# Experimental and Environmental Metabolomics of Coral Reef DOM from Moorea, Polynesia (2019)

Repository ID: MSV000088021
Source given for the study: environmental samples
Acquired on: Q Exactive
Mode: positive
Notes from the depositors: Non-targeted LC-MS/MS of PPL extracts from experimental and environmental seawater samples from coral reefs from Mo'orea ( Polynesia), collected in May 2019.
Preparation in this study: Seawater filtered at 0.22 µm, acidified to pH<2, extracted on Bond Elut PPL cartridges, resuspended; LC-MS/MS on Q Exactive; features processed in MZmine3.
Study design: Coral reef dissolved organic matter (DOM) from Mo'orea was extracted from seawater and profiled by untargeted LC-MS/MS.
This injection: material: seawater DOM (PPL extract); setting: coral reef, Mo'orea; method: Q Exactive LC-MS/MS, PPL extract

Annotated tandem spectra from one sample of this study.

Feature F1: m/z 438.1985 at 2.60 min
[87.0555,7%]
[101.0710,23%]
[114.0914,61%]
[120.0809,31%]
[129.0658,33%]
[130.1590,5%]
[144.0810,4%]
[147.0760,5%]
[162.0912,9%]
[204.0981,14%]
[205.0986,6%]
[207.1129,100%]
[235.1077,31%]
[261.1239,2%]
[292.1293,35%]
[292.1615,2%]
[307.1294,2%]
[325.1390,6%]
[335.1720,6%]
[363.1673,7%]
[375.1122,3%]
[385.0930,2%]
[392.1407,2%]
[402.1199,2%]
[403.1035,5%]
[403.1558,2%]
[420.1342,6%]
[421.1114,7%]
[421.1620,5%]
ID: Likely formula C19H27N5O7 ([M+H]+, ion C19H28N5O7+). Likely class: Polypeptides. (p = 0.97).
Peak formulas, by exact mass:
- m/z 87.0555 C3H7N2O+
- m/z 101.0710 C4H9N2O+
- m/z 114.0914 C6H12NO+
- m/z 120.0809 C8H10N+
- m/z 129.0658 C5H9N2O2+
- m/z 130.1590 C8H20N+
- m/z 147.0760 C5H11N2O3+
- m/z 162.0912 C10H12NO+
- m/z 204.0981 C7H14N3O4+
- m/z 207.1129 C11H15N2O2+
- m/z 235.1077 C12H15N2O3+
- m/z 292.1293 C14H18N3O4+
- m/z 325.1390 C15H21N2O6+
- m/z 335.1720 C16H23N4O4+
- m/z 363.1673 C17H23N4O5+ (loss of C2H5NO2)
Possible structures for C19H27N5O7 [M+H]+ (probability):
- CC(NC(=O)CNC(=O)C(Cc1ccccc1)NC(=O)C(N)CO)C(=O)NCC(=O)O (in silico) 16%
- other 84%

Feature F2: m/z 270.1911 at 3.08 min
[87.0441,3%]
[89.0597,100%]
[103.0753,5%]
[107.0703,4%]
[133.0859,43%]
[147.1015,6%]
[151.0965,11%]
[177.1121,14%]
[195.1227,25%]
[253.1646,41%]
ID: Likely formula C11H24O6 ([M+NH4]+, ion C11H28NO6+). Likely class: Organooxygen compounds. (p = 0.99).
Peak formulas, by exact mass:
- m/z 89.0597 C4H9O2+
- m/z 103.0753 C5H11O2+
- m/z 133.0859 C6H13O3+
- m/z 147.1015 C7H15O3+
- m/z 151.0965 C6H15O4+
- m/z 177.1121 C8H17O4+ (loss of C3H11NO2)
- m/z 195.1227 C8H19O5+ (loss of C3H9NO)
- m/z 253.1646 C11H25O6+ (loss of NH3)
Possible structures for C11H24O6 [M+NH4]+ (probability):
- CC(CO)OCCOCCOCCOCCO (in silico) 10%
- CC(O)COCCOCCOCCOCCO 10%
- 2,5,8,11,14-Pentaoxahexadecan-16-ol, COCCOCCOCCOCCOCCO 7%
- other 73%

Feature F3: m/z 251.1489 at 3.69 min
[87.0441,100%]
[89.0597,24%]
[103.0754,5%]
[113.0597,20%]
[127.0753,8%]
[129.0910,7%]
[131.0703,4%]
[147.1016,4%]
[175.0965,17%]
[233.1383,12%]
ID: Likely formula C11H22O6 ([M+H]+, ion C11H23O6+). (p = 0.99).
Peak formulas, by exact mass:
- m/z 87.0441 C4H7O2+
- m/z 89.0597 C4H9O2+
- m/z 103.0754 C5H11O2+
- m/z 113.0597 C6H9O2+
- m/z 127.0753 C7H11O2+
- m/z 129.0910 C7H13O2+
- m/z 147.1016 C7H15O3+
- m/z 175.0965 C8H15O4+ (loss of C3H8O2)
- m/z 233.1383 C11H21O5+ (loss of H2O)

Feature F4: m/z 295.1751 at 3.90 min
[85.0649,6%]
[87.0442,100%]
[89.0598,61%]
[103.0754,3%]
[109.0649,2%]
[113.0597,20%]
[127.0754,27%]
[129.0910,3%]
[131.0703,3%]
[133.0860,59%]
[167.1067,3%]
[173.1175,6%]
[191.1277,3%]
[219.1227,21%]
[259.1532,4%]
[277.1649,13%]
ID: Likely formula C13H26O7 ([M+H]+, ion C13H27O7+). (p = 0.85).
Peak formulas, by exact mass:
- m/z 85.0649 C5H9O+
- m/z 87.0442 C4H7O2+
- m/z 89.0598 C4H9O2+
- m/z 113.0597 C6H9O2+
- m/z 127.0754 C7H11O2+
- m/z 133.0860 C6H13O3+
- m/z 173.1175 C9H17O3+
- m/z 219.1227 C10H19O5+ (loss of C3H8O2)
- m/z 277.1649 C13H25O6+ (loss of H2O)

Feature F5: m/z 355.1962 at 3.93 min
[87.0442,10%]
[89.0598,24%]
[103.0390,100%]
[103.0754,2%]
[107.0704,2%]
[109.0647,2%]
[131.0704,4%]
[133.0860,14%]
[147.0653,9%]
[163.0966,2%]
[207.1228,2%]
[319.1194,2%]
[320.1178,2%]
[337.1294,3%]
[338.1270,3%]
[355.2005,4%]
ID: Likely formula C15H30O9 ([M+H]+, ion C15H31O9+). (p = 0.95).
Peak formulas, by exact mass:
- m/z 87.0442 C4H7O2+
- m/z 89.0598 C4H9O2+
- m/z 103.0390 C4H7O3+
- m/z 133.0860 C6H13O3+
- m/z 147.0653 C6H11O4+
- m/z 355.2005 C15H31O9+ precursor

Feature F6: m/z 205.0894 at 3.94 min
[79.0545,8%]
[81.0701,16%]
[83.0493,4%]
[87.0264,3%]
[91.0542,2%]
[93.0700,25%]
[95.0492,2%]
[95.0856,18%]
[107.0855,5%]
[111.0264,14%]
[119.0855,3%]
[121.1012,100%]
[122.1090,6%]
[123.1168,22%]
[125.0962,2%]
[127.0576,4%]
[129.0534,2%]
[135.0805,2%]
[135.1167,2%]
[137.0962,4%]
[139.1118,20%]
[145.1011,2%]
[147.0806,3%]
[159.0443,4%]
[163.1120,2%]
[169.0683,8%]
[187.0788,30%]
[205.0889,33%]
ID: Ion formula C9H17O3S+; adduct and structure open. (p = 0.99).
Peak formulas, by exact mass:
- m/z 79.0545 C6H7+
- m/z 81.0701 C6H9+
- m/z 83.0493 C5H7O+
- m/z 93.0700 C7H9+
- m/z 95.0856 C7H11+
- m/z 107.0855 C8H11+ (loss of CH6O3S)
- m/z 111.0264 C6H7S+ (loss of C3H10O3)
- m/z 121.1012 C9H13+ (loss of H4O3S)
- m/z 123.1168 C9H15+ (loss of H2O3S)
- m/z 127.0576 C7H11S+ (loss of C2H6O3)
- m/z 137.0962 C9H13O+ (loss of H4O2S)
- m/z 139.1118 C9H15O+ (loss of H2O2S)
- m/z 169.0683 C9H13OS+ (loss of 2 H2O)
- m/z 187.0788 C9H15O2S+ (loss of H2O)
- m/z 205.0889 C9H17O3S+ precursor

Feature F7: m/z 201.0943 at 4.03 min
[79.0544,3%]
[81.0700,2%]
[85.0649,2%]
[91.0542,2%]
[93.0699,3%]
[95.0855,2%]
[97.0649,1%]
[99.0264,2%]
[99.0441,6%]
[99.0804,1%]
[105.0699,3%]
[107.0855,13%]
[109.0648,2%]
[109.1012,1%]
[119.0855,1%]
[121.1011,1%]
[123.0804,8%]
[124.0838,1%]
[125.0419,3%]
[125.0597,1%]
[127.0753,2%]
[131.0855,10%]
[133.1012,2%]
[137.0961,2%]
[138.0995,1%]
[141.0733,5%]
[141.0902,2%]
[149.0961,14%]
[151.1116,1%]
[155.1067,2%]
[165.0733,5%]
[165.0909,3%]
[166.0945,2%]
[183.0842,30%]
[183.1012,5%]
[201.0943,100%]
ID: Ion formula C10H17O2S+; adduct and structure open. (p = 0.97).
Peak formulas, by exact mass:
- m/z 79.0544 C6H7+
- m/z 81.0700 C6H9+
- m/z 85.0649 C5H9O+
- m/z 91.0542 C7H7+
- m/z 93.0699 C7H9+
- m/z 95.0855 C7H11+
- m/z 99.0264 C5H7S+
- m/z 99.0441 C5H7O2+
- m/z 105.0699 C8H9+ (loss of C2H8O2S)
- m/z 107.0855 C8H11+ (loss of C2H6O2S)
- m/z 109.0648 C7H9O+ (loss of C3H8OS)
- m/z 119.0855 C9H11+ (loss of CH6O2S)
- m/z 121.1011 C9H13+ (loss of CH4O2S)
- m/z 125.0419 C7H9S+ (loss of C3H8O2)
- m/z 127.0753 C7H11O2+ (loss of C3H6S)
- m/z 131.0855 C10H11+ (loss of H6O2S)
- m/z 133.1012 C10H13+ (loss of H4O2S)
- m/z 137.0961 C9H13O+ (loss of CH4OS)
- m/z 141.0733 C8H13S+ (loss of C2H4O2)
- m/z 141.0902 C8H13O2+ (loss of C2H4S)
- m/z 149.0961 C10H13O+ (loss of H4OS)
- m/z 155.1067 C9H15O2+ (loss of CH2S)
- m/z 165.0733 C10H13S+ (loss of 2 H2O)
- m/z 165.0909 C10H13O2+ (loss of H4S)
- m/z 183.0842 C10H15OS+ (loss of H2O)
- m/z 201.0943 C10H17O2S+ precursor

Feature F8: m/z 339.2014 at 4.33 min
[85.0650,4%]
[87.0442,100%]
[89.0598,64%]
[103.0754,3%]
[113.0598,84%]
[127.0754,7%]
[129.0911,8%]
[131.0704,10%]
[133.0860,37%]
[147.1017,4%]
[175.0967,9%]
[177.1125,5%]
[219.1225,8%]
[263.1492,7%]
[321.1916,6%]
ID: Likely formula C15H30O8 ([M+H]+, ion C15H31O8+). (p = 0.92).
Peak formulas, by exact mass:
- m/z 85.0650 C5H9O+
- m/z 87.0442 C4H7O2+
- m/z 89.0598 C4H9O2+
- m/z 113.0598 C6H9O2+
- m/z 127.0754 C7H11O2+
- m/z 129.0911 C7H13O2+
- m/z 131.0704 C6H11O3+
- m/z 133.0860 C6H13O3+
- m/z 147.1017 C7H15O3+
- m/z 175.0967 C8H15O4+
- m/z 177.1125 C8H17O4+
- m/z 219.1225 C10H19O5+
- m/z 263.1492 C12H23O6+ (loss of C3H8O2)
- m/z 321.1916 C15H29O7+ (loss of H2O)

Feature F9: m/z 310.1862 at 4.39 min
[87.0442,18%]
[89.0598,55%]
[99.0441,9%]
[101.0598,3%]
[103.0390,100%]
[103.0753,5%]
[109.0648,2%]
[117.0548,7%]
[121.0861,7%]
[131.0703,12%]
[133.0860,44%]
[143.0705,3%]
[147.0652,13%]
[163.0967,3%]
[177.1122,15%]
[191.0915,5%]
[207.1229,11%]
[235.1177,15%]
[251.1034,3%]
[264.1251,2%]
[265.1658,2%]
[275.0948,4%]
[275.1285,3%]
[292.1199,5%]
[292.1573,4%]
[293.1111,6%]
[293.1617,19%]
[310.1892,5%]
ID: Likely formula C13H24O7 ([M+NH4]+, ion C13H28NO7+). (p = 0.89).
Peak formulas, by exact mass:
- m/z 87.0442 C4H7O2+
- m/z 89.0598 C4H9O2+
- m/z 99.0441 C5H7O2+
- m/z 103.0390 C4H7O3+
- m/z 103.0753 C5H11O2+
- m/z 117.0548 C5H9O3+
- m/z 121.0861 C5H13O3+
- m/z 131.0703 C6H11O3+
- m/z 133.0860 C6H13O3+
- m/z 147.0652 C6H11O4+
- m/z 177.1122 C8H17O4+
- m/z 191.0915 C8H15O5+
- m/z 207.1229 C9H19O5+
- m/z 235.1177 C10H19O6+ (loss of C3H9NO)
- m/z 310.1892 C13H28NO7+ precursor

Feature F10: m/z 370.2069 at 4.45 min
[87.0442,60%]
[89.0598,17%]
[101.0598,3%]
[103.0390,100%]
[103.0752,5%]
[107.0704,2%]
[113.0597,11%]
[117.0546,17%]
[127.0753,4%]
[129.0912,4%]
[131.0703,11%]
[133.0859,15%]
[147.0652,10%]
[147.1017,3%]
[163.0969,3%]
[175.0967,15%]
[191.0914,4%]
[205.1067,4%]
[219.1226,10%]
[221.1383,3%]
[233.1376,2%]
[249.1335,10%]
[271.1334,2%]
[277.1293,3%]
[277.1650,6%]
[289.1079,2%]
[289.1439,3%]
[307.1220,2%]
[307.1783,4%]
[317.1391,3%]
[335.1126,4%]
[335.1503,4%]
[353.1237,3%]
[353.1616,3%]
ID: Likely formula C15H28O9 ([M+NH4]+, ion C15H32NO9+). (p = 0.91).
Peak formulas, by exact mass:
- m/z 87.0442 C4H7O2+
- m/z 89.0598 C4H9O2+
- m/z 103.0390 C4H7O3+
- m/z 103.0752 C5H11O2+
- m/z 113.0597 C6H9O2+
- m/z 117.0546 C5H9O3+
- m/z 131.0703 C6H11O3+
- m/z 133.0859 C6H13O3+
- m/z 147.0652 C6H11O4+
- m/z 175.0967 C8H15O4+
- m/z 219.1226 C10H19O5+
- m/z 249.1335 C11H21O6+
- m/z 277.1650 C13H25O6+ (loss of C2H7NO3)

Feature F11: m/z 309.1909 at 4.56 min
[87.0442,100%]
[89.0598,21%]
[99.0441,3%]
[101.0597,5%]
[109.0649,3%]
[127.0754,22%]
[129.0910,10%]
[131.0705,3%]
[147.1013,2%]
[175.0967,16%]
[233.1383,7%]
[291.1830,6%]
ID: Likely formula C14H28O7 ([M+H]+, ion C14H29O7+). (p = 0.92).
Peak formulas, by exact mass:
- m/z 87.0442 C4H7O2+
- m/z 89.0598 C4H9O2+
- m/z 101.0597 C5H9O2+
- m/z 127.0754 C7H11O2+
- m/z 129.0910 C7H13O2+
- m/z 175.0967 C8H15O4+
- m/z 233.1383 C11H21O5+ (loss of C3H8O2)

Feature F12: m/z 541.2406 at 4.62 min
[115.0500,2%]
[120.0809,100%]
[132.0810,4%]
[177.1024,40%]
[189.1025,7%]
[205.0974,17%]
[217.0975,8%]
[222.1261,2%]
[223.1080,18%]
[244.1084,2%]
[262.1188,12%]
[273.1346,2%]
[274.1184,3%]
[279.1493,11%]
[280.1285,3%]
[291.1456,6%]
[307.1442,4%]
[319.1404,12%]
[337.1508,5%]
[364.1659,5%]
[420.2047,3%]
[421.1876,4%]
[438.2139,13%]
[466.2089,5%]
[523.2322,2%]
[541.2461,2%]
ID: Likely formula C26H32N6O7 ([M+H]+, ion C26H33N6O7+). Likely class: Polypeptides. (p = 1.00).
Peak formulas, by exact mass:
- m/z 120.0809 C8H10N+
- m/z 132.0810 C9H10N+
- m/z 177.1024 C10H13N2O+
- m/z 189.1025 C11H13N2O+
- m/z 205.0974 C11H13N2O2+
- m/z 217.0975 C12H13N2O2+
- m/z 223.1080 C11H15N2O3+
- m/z 262.1188 C13H16N3O3+
- m/z 279.1493 C18H19N2O+
- m/z 291.1456 C14H19N4O3+
- m/z 319.1404 C15H19N4O4+
- m/z 337.1508 C15H21N4O5+
- m/z 364.1659 C21H22N3O3+
- m/z 421.1876 C23H25N4O4+
- m/z 438.2139 C23H28N5O4+
- m/z 466.2089 C24H28N5O5+ (loss of C2H5NO2)
- m/z 541.2461 C26H33N6O7+ precursor

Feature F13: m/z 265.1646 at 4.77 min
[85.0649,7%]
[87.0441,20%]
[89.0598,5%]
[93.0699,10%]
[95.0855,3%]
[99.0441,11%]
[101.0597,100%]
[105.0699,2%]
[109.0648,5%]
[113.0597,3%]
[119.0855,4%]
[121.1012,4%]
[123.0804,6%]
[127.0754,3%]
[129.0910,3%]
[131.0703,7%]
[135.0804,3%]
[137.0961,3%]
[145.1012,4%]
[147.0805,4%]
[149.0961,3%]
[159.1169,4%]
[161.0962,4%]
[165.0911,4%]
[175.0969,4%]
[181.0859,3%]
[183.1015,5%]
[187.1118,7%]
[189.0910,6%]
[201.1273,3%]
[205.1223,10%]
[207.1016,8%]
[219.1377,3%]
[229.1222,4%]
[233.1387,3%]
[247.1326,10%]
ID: Likely formula C12H24O6 ([M+H]+, ion C12H25O6+). (p = 1.00).
Peak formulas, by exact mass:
- m/z 85.0649 C5H9O+
- m/z 87.0441 C4H7O2+
- m/z 89.0598 C4H9O2+
- m/z 93.0699 C7H9+
- m/z 99.0441 C5H7O2+
- m/z 101.0597 C5H9O2+
- m/z 109.0648 C7H9O+
- m/z 131.0703 C6H11O3+
- m/z 145.1012 C11H13+
- m/z 165.0911 C10H13O2+
- m/z 183.1015 C10H15O3+ (loss of C2H10O3)
Possible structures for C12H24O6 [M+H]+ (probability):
- 18-Crown-6, C1COCCOCCOCCOCCOCCO1 27%
- COCC1OC(C)(OC)C(C)(OC)OC1COC 7%
- other 66%

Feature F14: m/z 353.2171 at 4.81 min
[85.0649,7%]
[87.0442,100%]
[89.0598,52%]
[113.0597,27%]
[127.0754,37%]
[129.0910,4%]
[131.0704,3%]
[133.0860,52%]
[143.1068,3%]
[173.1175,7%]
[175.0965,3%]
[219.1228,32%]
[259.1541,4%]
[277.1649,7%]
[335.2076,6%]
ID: Likely formula C16H32O8 ([M+H]+, ion C16H33O8+). (p = 0.96).
Peak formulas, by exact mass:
- m/z 85.0649 C5H9O+
- m/z 87.0442 C4H7O2+
- m/z 89.0598 C4H9O2+
- m/z 113.0597 C6H9O2+
- m/z 127.0754 C7H11O2+
- m/z 133.0860 C6H13O3+
- m/z 173.1175 C9H17O3+
- m/z 219.1228 C10H19O5+
- m/z 259.1541 C13H23O5+ (loss of C3H10O3)
- m/z 277.1649 C13H25O6+ (loss of C3H8O2)
- m/z 335.2076 C16H31O7+ (loss of H2O)

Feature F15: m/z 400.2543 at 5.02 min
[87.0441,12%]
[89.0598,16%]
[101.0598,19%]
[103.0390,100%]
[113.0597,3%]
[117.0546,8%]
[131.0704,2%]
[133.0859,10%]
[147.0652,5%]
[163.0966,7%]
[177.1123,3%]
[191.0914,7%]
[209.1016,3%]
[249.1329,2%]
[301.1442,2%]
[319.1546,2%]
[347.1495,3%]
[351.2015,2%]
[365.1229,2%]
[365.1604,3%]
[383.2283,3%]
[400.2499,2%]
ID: Likely formula C17H34O9 ([M+NH4]+, ion C17H38NO9+). (p = 0.94).
Peak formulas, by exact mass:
- m/z 87.0441 C4H7O2+
- m/z 89.0598 C4H9O2+
- m/z 101.0598 C5H9O2+
- m/z 103.0390 C4H7O3+
- m/z 117.0546 C5H9O3+
- m/z 133.0859 C6H13O3+
- m/z 147.0652 C6H11O4+
- m/z 163.0966 C7H15O4+
- m/z 191.0914 C8H15O5+
- m/z 400.2499 C17H38NO9+ precursor

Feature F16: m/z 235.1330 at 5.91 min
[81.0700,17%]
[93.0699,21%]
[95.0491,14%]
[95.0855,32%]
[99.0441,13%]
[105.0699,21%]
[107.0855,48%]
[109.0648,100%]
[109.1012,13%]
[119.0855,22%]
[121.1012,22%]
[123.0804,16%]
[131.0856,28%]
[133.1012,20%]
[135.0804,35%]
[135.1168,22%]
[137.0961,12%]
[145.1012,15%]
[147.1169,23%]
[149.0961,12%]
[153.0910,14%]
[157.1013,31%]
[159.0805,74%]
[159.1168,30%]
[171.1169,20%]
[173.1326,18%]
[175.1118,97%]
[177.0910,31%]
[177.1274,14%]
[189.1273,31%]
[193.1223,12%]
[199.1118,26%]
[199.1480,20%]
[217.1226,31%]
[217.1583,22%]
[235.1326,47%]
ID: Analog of 7alpha-Hydroxydehydrocostus lactone (C=C1CCC2(O)C(=C)C(=O)OC2C2C(=C)CCC12); mass difference -12.0000, -C. Formula C14H18O3, [M+H]+. The scaffold is a hypothesis.
Peak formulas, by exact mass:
- m/z 81.0700 C6H9+
- m/z 93.0699 C7H9+
- m/z 95.0491 C6H7O+
- m/z 95.0855 C7H11+
- m/z 99.0441 C5H7O2+
- m/z 105.0699 C8H9+
- m/z 107.0855 C8H11+
- m/z 109.0648 C7H9O+
- m/z 109.1012 C8H13+
- m/z 119.0855 C9H11+
- m/z 121.1012 C9H13+
- m/z 131.0856 C10H11+
- m/z 133.1012 C10H13+
- m/z 135.0804 C9H11O+
- m/z 135.1168 C10H15+
- m/z 137.0961 C9H13O+ (loss of C5H6O2)
- m/z 145.1012 C11H13+ (loss of C3H6O3)
- m/z 147.1169 C11H15+ (loss of C3H4O3)
- m/z 149.0961 C10H13O+ (loss of C4H6O2)
- m/z 157.1013 C12H13+ (loss of C2H6O3)
- m/z 159.0805 C11H11O+ (loss of C3H8O2)
- m/z 159.1168 C12H15+ (loss of C2H4O3)
- m/z 171.1169 C13H15+ (loss of CH2O2 + H2O)
- m/z 173.1326 C13H17+ (loss of CH2O3)
- m/z 175.1118 C12H15O+ (loss of C2H4O2)
- m/z 177.1274 C12H17O+ (loss of C2H2O2)
- m/z 189.1273 C13H17O+ (loss of CH2O2)
- m/z 199.1118 C14H15O+ (loss of 2 H2O)
- m/z 217.1226 C14H17O2+ (loss of H2O)
- m/z 235.1326 C14H19O3+ precursor

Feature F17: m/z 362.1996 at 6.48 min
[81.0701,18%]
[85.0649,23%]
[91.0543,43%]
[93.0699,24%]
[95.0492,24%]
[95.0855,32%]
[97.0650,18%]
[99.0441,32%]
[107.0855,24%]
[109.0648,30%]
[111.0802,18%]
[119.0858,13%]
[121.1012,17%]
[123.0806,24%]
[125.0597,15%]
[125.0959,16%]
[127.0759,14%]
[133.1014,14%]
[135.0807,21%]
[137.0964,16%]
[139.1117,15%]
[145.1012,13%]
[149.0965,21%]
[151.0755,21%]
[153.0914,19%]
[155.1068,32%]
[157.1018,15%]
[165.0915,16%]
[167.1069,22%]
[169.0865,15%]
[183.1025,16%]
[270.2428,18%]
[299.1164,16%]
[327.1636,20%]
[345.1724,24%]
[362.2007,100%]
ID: Ion formula probably C17H32NO5S+. (p = 0.57).
Peak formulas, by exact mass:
- m/z 81.0701 C6H9+
- m/z 85.0649 C5H9O+
- m/z 91.0543 C7H7+
- m/z 93.0699 C7H9+
- m/z 95.0492 C6H7O+
- m/z 95.0855 C7H11+
- m/z 97.0650 C6H9O+
- m/z 99.0441 C5H7O2+
- m/z 107.0855 C8H11+
- m/z 109.0648 C7H9O+
- m/z 111.0802 C7H11O+
- m/z 119.0858 C9H11+
- m/z 121.1012 C9H13+
- m/z 125.0597 C7H9O2+
- m/z 125.0959 C8H13O+
- m/z 127.0759 C7H11O2+
- m/z 133.1014 C10H13+
- m/z 135.0807 C9H11O+
- m/z 137.0964 C9H13O+
- m/z 139.1117 C9H15O+
- m/z 145.1012 C11H13+
- m/z 149.0965 C10H13O+
- m/z 151.0755 C9H11O2+
- m/z 153.0914 C9H13O2+
- m/z 155.1068 C9H15O2+
- m/z 157.1018 C12H13+
- m/z 165.0915 C10H13O2+
- m/z 167.1069 C10H15O2+
- m/z 169.0865 C9H13O3+
- m/z 183.1025 C10H15O3+
- m/z 270.2428 C16H32NO2+ (loss of CO3S)
- m/z 327.1636 C17H27O4S+ (loss of H2O + NH3)
- m/z 345.1724 C17H29O5S+ (loss of NH3)
- m/z 362.2007 C17H32NO5S+ precursor

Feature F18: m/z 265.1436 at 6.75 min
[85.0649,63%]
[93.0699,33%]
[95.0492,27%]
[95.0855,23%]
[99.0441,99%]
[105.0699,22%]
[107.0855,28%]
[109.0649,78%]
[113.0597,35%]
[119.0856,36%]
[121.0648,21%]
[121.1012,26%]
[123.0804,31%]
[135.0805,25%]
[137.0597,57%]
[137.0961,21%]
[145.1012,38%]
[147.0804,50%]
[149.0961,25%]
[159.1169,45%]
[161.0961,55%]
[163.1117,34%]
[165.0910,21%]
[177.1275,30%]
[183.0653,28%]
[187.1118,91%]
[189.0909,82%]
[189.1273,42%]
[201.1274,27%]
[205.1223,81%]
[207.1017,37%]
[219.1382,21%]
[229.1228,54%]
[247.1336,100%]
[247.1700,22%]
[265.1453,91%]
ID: Not annotated.
